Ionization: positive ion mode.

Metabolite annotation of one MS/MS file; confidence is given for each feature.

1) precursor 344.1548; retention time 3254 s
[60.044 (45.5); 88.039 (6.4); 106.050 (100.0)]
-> Ion formula probably C12H26NO10+.
Peak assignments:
  60.044 C2H6NO+
  88.039 C3H6NO2+
  106.050 C3H8NO3+

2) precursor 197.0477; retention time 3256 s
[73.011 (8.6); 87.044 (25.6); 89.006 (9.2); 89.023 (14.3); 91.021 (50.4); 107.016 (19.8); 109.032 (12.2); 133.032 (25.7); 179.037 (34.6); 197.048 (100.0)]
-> Likely formula C6H12O5S ([M+H]+, ion C6H13O5S+).
Chance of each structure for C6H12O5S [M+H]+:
  O=C(O)C(O)CSCC(O)CO (in silico), p=17%
  not listed, p=83%
Peak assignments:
  73.011 C3H5S+
  87.044 C4H7O2+
  89.006 C3H5OS+
  89.023 C3H5O3+
  91.021 C3H7OS+
  107.016 C3H7O2S+ (C3H6O3 lost)
  109.032 C3H9O2S+ (C3H4O3 lost)
  133.032 C5H9O2S+ (CH2O2 + H2O lost)
  179.037 C6H11O4S+ (H2O lost)
  197.048 precursor

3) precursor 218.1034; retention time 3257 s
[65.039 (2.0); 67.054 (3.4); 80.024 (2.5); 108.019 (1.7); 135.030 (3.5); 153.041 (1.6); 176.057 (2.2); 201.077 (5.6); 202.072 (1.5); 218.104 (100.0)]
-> Likely formula C10H11N5O ([M+H]+, ion C10H12N5O+). Likely class: Imidazopyrimidines.
Peak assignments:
  65.039 C5H5+
  67.054 C5H7+
  80.024 C3H2N3+
  108.019 C4H2N3O+
  135.030 C5H3N4O+ (C5H9N lost)
  176.057 C7H6N5O+ (C3H6 lost)
  201.077 C10H9N4O+ (NH3 lost)
  202.072 C9H8N5O+ (CH4 lost)
  218.104 precursor

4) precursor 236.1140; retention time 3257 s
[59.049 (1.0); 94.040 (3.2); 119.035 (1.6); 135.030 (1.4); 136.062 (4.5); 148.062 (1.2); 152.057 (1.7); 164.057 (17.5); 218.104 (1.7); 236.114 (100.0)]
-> Composition C10H14N5O2+; not identified further. Likely class: Imidazopyrimidines.
Peak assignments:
  59.049 C3H7O+
  94.040 C4H4N3+
  119.035 C5H3N4+
  135.030 C5H3N4O+
  136.062 C5H6N5+
  148.062 C6H6N5+ (C4H8O2 lost)
  152.057 C5H6N5O+ (C5H8O lost)
  164.057 C6H6N5O+ (C4H8O lost)
  218.104 C10H12N5O+ (H2O lost)
  236.114 precursor

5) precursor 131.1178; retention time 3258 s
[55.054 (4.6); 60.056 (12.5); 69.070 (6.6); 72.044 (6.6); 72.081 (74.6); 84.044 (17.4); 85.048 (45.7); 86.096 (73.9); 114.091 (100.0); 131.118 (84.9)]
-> Likely formula C6H14N2O ([M+H]+, ion C6H15N2O+). Likely class: Carboxylic acids and derivatives.
Chance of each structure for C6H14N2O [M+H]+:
  N-acetylputrescine, CC(=O)NCCCCN, p=12%
  N-(5-aminopentyl)formamide, NCCCCCNC=O, p=4%
  not listed, p=84%
Peak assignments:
  55.054 C4H7+ (C2H8N2O lost)
  69.070 C5H9+ (CH6N2O lost)
  72.044 C3H6NO+ (C3H9N lost)
  72.081 C4H10N+ (C2H5NO lost)
  86.096 C5H12N+ (CH3NO lost)
  114.091 C6H12NO+ (NH3 lost)
  131.118 precursor
